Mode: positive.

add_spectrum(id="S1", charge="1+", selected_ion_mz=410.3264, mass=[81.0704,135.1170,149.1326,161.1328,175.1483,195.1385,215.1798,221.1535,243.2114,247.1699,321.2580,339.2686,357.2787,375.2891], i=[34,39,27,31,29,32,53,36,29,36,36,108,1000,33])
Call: [M+NH4]+ of C24H40O4: ChenoDeoxyCholic acid, CC(CCC(=O)O)C1CCC2C3C(O)CC4CC(O)CCC4(C)C3CCC12C, or an isomer much like it. Likely class: Steroids and steroid derivatives. Estimated probability 0.95. Retention 993 s. CE 30.
Candidates for C24H40O4 [M+NH4]+, with the chance of each: Deoxycholic acid, CC(CCC(=O)O)C1CCC2C3CCC4CC(O)CCC4(C)C3CC(O)C12C (0.30); ChenoDeoxyCholic acid, CC(CCC(=O)O)C1CCC2C3C(O)CC4CC(O)CCC4(C)C3CCC12C (0.11); Hyodeoxycholic acid, CC(CCC(=O)O)C1CCC2C3CC(O)C4CC(O)CCC4(C)C3CCC12C (0.09); 11beta,12beta-Dihydroxy-5beta-cholan-24-oic Acid, CC(CCC(=O)O)C1CCC2C3CCC4CCCCC4(C)C3C(O)C(O)C12C (0.05); CC(CCC(=O)O)C1CCC2C3CCC4CC(O)CCC4(C)C3C(O)CC12C (0.05); none of these (0.40)
Peaks: 357.2787: C24H37O2+ (loss of 2 H2O + NH3); 339.2686: C24H35O+ (loss of H9NO3); 215.1798: C16H23+

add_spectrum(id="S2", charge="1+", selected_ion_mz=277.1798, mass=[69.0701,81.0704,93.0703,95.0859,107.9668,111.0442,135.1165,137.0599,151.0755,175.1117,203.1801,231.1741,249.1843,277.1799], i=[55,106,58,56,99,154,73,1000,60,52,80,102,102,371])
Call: Composition C17H25O3+; not identified further. Estimated probability 1.00. Retention 994 s. CE 30.
Peaks: 277.1799: precursor; 249.1843: C16H25O2+ (loss of CO); 231.1741: C16H23O+ (loss of CH2O2); 203.1801: C15H23+ (loss of C2H2O3); 175.1117: C12H15O+; 151.0755: C9H11O2+; 137.0599: C8H9O2+; 135.1165: C10H15+; 111.0442: C6H7O2+; 95.0859: C7H11+; 93.0703: C7H9+; 81.0704: C6H9+; 69.0701: C5H9+

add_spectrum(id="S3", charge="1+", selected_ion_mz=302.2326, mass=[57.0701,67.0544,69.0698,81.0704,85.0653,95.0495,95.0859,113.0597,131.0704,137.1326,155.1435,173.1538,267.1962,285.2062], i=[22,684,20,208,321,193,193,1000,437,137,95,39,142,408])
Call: Composition C16H32NO4+; not identified further. Estimated probability 1.00. Retention 994 s. CE 30.
Peaks: 285.2062: C16H29O4+ (loss of NH3); 267.1962: C16H27O3+ (loss of H2O + NH3); 155.1435: C10H19O+; 137.1326: C10H17+; 131.0704: C6H11O3+; 113.0597: C6H9O2+; 95.0859: C7H11+; 95.0495: C6H7O+; 85.0653: C5H9O+; 81.0704: C6H9+; 67.0544: C5H7+

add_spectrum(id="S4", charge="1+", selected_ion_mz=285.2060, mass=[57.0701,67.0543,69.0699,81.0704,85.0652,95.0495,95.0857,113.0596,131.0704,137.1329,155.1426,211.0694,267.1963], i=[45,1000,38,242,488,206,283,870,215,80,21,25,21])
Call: Composition C16H29O4+; not identified further. Estimated probability 1.00. May be an in-source fragment of S3. Retention 996 s. CE 30.
Peaks: 137.1329: C10H17+; 131.0704: C6H11O3+; 113.0596: C6H9O2+; 95.0857: C7H11+; 95.0495: C6H7O+; 85.0652: C5H9O+; 81.0704: C6H9+; 67.0543: C5H7+; 57.0701: C4H9+

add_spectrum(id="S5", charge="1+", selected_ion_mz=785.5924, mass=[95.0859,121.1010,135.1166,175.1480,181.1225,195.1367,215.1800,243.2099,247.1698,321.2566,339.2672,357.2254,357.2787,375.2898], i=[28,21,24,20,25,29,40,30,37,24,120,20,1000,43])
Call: Composition C48H81O8+; not identified further. Likely class: Steroids and steroid derivatives. Estimated probability 1.00. Retention 996 s. CE 30.
Candidates for C24H40O4 [2M+H]+, with the chance of each: Deoxycholic acid, CC(CCC(=O)O)C1CCC2C3CCC4CC(O)CCC4(C)C3CC(O)C12C (0.30); ChenoDeoxyCholic acid, CC(CCC(=O)O)C1CCC2C3C(O)CC4CC(O)CCC4(C)C3CCC12C (0.14); Hyodeoxycholic acid, CC(CCC(=O)O)C1CCC2C3CC(O)C4CC(O)CCC4(C)C3CCC12C (0.07); 1beta,3alpha-Dihydroxy-5beta-cholan-24-oic Acid, CC(CCC(=O)O)C1CCC2C3CCC4CC(O)CC(O)C4(C)C3CCC12C (0.04); CC(CCC(=O)O)C1CCC2C3CCC4CC(O)CCC4(C)C3C(O)CC12C (0.04); none of these (0.41)
Peaks: 375.2898: C24H39O3+; 357.2787: C24H37O2+; 215.1800: C16H23+

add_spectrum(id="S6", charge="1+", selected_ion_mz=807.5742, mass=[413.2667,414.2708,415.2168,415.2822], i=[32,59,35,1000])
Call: Composition C48H80NaO8+; not identified further. Estimated probability 1.00. Retention 996 s. CE 30.
Peaks: 415.2822: C24H40NaO4+

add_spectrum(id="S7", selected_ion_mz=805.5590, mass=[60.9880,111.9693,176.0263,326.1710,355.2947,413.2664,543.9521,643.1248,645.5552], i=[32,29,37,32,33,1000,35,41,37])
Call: No confident match or formula. Retention 996 s. CE 30.

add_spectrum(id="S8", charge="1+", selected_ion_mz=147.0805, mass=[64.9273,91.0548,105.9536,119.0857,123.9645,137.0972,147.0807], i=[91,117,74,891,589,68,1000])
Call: Composition C10H11O+; not identified further. Likely class: Benzene and substituted derivatives. Estimated probability 1.00. Retention 996 s. CE 30.
Peaks: 147.0807: precursor; 119.0857: C9H11+ (loss of CO); 91.0548: C7H7+ (loss of C3H4O)

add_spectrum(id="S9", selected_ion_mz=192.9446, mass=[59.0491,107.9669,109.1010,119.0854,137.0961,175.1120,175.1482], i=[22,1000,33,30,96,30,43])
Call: No annotation. Retention 997 s. CE 30.

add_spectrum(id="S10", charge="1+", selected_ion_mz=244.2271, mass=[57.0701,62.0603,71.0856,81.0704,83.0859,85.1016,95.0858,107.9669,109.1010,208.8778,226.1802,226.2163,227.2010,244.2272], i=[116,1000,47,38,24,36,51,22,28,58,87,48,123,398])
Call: N-lauroylethanolamine, C14H29NO2, [M+H]+, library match (level 2). SMILES C(CO)NC(=O)CCCCCCCCCCC In shorthand, NAE 12:0. The spectrum does not place double bonds or branches. Retention 1000 s. CE 30.
Peaks: 244.2272: precursor; 227.2010: C14H27O2+ (loss of NH3); 226.2163: C14H28NO+ (loss of H2O); 109.1010: C8H13+; 95.0858: C7H11+; 81.0704: C6H9+; 71.0856: C5H11+; 62.0603: C2H8NO+; 57.0701: C4H9+

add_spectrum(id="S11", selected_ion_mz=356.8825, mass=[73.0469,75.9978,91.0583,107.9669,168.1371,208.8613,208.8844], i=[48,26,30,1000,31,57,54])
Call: Not annotated. Retention 1001 s. CE 30.

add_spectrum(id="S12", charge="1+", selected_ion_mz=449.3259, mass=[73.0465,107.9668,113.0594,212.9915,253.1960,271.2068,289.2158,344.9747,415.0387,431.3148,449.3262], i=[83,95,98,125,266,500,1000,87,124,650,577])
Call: Likely formula C27H44O5 ([M+H]+, ion C27H45O5+). Likely class: Steroids and steroid derivatives. Estimated probability 0.93. Retention 1001 s. CE 30.
Peaks: 449.3262: precursor; 431.3148: C27H43O4+ (loss of H2O); 289.2158: C19H29O2+; 271.2068: C19H27O+; 113.0594: C6H9O2+

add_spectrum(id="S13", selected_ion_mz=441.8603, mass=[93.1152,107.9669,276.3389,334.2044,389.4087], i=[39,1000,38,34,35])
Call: Not annotated. Retention 1002 s. CE 30.

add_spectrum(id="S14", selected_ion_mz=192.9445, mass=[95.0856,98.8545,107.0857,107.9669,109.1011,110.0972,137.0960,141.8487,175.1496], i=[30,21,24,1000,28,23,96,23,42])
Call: No annotation. Retention 1003 s. CE 30.

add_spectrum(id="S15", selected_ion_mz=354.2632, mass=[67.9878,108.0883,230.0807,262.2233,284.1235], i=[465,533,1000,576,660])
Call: No confident match or formula. Retention 1006 s. CE 30.

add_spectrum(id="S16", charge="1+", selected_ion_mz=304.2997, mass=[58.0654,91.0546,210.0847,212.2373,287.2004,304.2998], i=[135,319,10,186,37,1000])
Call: Composition C21H38N+; not identified further. Likely class: Benzene and substituted derivatives. Estimated probability 1.00. Retention 1007 s. CE 30.
Peaks: 304.2998: precursor; 212.2373: C14H30N+ (loss of C7H8); 91.0546: C7H7+; 58.0654: C3H8N+

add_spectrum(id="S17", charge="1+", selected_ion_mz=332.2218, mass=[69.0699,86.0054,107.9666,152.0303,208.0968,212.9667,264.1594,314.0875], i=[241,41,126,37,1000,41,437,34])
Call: Composition C20H30NO3+; not identified further. Estimated probability 0.99. Retention 1007 s. CE 30.
Peaks: 264.1594: C15H22NO3+ (loss of C5H8); 208.0968: C11H14NO3+; 69.0699: C5H9+

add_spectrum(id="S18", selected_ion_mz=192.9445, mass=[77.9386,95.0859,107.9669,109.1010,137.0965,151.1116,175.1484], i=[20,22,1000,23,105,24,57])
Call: No annotation. Retention 1008 s. CE 30.

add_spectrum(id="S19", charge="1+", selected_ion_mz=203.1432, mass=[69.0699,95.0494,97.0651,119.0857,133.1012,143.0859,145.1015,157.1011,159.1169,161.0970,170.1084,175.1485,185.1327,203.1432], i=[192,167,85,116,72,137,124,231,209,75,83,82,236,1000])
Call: Composition C14H19O+; not identified further. Estimated probability 1.00. Retention 1008 s. CE 30.
Peaks: 203.1432: precursor; 185.1327: C14H17+ (loss of H2O); 175.1485: C13H19+ (loss of CO); 170.1084: C13H14+•; 161.0970: C11H13O+ (loss of C3H6); 159.1169: C12H15+ (loss of C2H4O); 157.1011: C12H13+ (loss of C2H6O); 145.1015: C11H13+ (loss of C3H6O); 143.0859: C11H11+ (loss of C3H8O); 133.1012: C10H13+ (loss of C4H6O); 119.0857: C9H11+ (loss of C5H8O); 97.0651: C6H9O+; 95.0494: C6H7O+; 69.0699: C5H9+

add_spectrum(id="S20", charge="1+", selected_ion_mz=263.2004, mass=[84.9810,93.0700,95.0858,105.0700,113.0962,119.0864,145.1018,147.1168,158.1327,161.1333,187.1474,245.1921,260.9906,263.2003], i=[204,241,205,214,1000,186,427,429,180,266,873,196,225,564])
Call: Composition C17H27O2+; not identified further. Estimated probability 0.99. Retention 1010 s. CE 30.
Peaks: 263.2003: precursor; 187.1474: C14H19+ (loss of C3H8O2); 161.1333: C12H17+; 147.1168: C11H15+; 145.1018: C11H13+; 119.0864: C9H11+; 113.0962: C7H13O+; 105.0700: C8H9+; 95.0858: C7H11+; 93.0700: C7H9+

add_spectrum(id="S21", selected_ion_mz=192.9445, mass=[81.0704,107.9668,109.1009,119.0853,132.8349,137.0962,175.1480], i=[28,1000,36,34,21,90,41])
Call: No confident match or formula. Retention 1012 s. CE 30.

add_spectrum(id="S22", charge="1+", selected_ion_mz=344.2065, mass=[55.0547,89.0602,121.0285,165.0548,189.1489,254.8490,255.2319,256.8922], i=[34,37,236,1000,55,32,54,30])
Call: Likely formula C17H26O6 ([M+NH4]+, ion C17H30NO6+). Likely class: Benzene and substituted derivatives. Estimated probability 1.00. Retention 1014 s. CE 30.
Candidates for C17H26O6 [M+NH4]+, with the chance of each: CCCCOCCOCCOCCOC(=O)c1ccccc1O (in silico) (0.09); CCCCOCCOCCOCCOC(=O)c1ccc(O)cc1 (in silico) (0.07); none of these (0.84)
Peaks: 189.1489: C10H21O3+; 165.0548: C9H9O3+; 121.0285: C7H5O2+

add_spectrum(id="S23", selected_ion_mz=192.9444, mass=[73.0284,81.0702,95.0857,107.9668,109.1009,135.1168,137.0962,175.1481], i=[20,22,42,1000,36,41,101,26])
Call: Unknown. Retention 1017 s. CE 30.

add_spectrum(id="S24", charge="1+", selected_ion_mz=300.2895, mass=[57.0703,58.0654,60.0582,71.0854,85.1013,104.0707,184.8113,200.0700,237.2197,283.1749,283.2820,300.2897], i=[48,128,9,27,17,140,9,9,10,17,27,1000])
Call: Composition C18H38NO2+; not identified further. Estimated probability 1.00. Retention 1019 s. CE 30.
Candidates, with the chance of each: laurcetium, CCCCCCCCCCCC[N+](C)(C)CC(=O)OCC as [M]+ (0.06); carboxymethyl-dimethyl-tetradecylazanium, CCCCCCCCCCCCCC[N+](C)(C)CC(=O)O as [M+H]+ (0.04); none of these (0.90)
Peaks: 300.2897: precursor; 104.0707: C4H10NO2+; 85.1013: C6H13+; 71.0854: C5H11+; 58.0654: C3H8N+; 57.0703: C4H9+

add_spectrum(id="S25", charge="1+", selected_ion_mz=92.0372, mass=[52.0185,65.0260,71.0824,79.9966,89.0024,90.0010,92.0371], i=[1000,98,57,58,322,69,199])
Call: Not annotated. Retention 1021 s. CE 30.

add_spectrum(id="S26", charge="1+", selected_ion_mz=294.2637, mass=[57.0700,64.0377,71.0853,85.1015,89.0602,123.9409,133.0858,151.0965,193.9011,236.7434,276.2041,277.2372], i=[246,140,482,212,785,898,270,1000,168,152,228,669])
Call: Likely formula C15H32O4 ([M+NH4]+, ion C15H36NO4+). Likely class: Organooxygen compounds. Estimated probability 0.95. Retention 1023 s. CE 30.
Candidates for C15H32O4 [M+NH4]+, with the chance of each: 2-[2-(2-nonoxyethoxy)ethoxy]ethanol, CCCCCCCCCOCCOCCOCCO (0.52); 2-[2-[2-(7-methyloctoxy)ethoxy]ethoxy]ethanol, CC(C)CCCCCCOCCOCCOCCO (0.03); none of these (0.45)
Peaks: 277.2372: C15H33O4+ (loss of NH3); 151.0965: C6H15O4+; 85.1015: C6H13+; 71.0853: C5H11+; 57.0700: C4H9+

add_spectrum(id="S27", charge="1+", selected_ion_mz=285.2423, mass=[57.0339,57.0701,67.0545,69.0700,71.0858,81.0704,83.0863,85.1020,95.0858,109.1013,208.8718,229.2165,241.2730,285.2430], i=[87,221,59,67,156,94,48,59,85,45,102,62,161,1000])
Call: Composition C17H33O3+; not identified further. Likely class: Glycerolipids. Estimated probability 1.00. Retention 1025 s. CE 30.
Peaks: 285.2430: precursor; 229.2165: C14H29O2+ (loss of C3H4O); 109.1013: C8H13+; 95.0858: C7H11+; 85.1020: C6H13+; 83.0863: C6H11+; 81.0704: C6H9+; 71.0858: C5H11+; 69.0700: C5H9+; 67.0545: C5H7+; 57.0701: C4H9+; 57.0339: C3H5O+

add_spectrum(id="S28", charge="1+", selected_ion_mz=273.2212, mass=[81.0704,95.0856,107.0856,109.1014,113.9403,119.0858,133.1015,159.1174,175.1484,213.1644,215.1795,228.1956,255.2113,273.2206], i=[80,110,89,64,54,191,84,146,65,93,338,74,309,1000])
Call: Composition C19H29O+; not identified further. Estimated probability 1.00. Retention 1026 s. CE 30.
Peaks: 273.2206: precursor; 255.2113: C19H27+ (loss of H2O); 215.1795: C16H23+ (loss of C3H6O); 213.1644: C16H21+ (loss of C3H8O); 175.1484: C13H19+ (loss of C6H10O); 159.1174: C12H15+; 133.1015: C10H13+; 119.0858: C9H11+; 109.1014: C8H13+; 107.0856: C8H11+; 95.0856: C7H11+; 81.0704: C6H9+

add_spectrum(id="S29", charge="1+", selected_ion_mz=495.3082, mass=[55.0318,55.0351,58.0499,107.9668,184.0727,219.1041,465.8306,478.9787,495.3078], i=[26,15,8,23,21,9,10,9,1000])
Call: No annotation. Retention 1027 s. CE 30.

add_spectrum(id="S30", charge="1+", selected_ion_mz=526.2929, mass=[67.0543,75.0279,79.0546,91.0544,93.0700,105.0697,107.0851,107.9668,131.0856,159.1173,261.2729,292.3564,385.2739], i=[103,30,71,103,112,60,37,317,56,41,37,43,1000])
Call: LPE 22:6, C27H44NO7P, [M+H]+; lysophosphatidylethanolamine by its class-specific fragments. Retention 1030 s. CE 30.
Peaks: 385.2739: C25H37O3+; 159.1173: C12H15+; 131.0856: C10H11+; 105.0697: C8H9+; 93.0700: C7H9+; 91.0544: C7H7+; 79.0546: C6H7+; 67.0543: C5H7+

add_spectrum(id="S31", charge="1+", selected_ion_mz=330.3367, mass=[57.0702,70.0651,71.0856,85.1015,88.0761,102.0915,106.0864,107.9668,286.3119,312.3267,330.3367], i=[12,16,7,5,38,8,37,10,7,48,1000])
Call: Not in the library, but it fragments like Lauryldiethanolamine (CCCCCCCCCCCCN(CCO)CCO) offset by +56.0626 = +C4H8. 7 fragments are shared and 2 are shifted. That gives C20H43NO2 ([M+H]+). Most simply C4H8 more (longer chain), position undetermined. The formula is firmer than the structure. Retention 1035 s. CE 30.
Peaks: 330.3367: precursor; 312.3267: C20H42NO+ (loss of H2O); 106.0864: C4H12NO2+; 102.0915: C5H12NO+; 88.0761: C4H10NO+; 85.1015: C6H13+; 71.0856: C5H11+; 70.0651: C4H8N+; 57.0702: C4H9+

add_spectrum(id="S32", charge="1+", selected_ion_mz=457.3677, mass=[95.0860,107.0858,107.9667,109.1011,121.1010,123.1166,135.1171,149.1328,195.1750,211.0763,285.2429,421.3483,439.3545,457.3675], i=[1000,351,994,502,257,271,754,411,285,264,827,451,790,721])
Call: Composition C30H49O3+; not identified further. Estimated probability 1.00. Retention 1035 s. CE 30.
Peaks: 457.3675: precursor; 285.2429: C17H33O3+; 195.1750: C13H23O+; 149.1328: C11H17+; 135.1171: C10H15+; 123.1166: C9H15+; 121.1010: C9H13+; 109.1011: C8H13+; 107.0858: C8H11+; 95.0860: C7H11+

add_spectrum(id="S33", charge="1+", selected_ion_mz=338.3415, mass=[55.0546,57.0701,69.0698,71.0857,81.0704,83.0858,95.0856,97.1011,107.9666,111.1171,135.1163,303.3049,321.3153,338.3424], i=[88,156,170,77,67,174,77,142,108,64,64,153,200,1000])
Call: Composition C22H44NO+; not identified further. Estimated probability 1.00. Retention 1037 s. CE 30.
Peaks: 338.3424: precursor; 321.3153: C22H41O+ (loss of NH3); 303.3049: C22H39+ (loss of H2O + NH3); 135.1163: C10H15+; 111.1171: C8H15+; 97.1011: C7H13+; 95.0856: C7H11+; 83.0858: C6H11+; 81.0704: C6H9+; 71.0857: C5H11+; 69.0698: C5H9+; 57.0701: C4H9+; 55.0546: C4H7+

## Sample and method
Mass spectrometer: Thermo Q Exactive Orbitrap
Run type: pooled QC
Sample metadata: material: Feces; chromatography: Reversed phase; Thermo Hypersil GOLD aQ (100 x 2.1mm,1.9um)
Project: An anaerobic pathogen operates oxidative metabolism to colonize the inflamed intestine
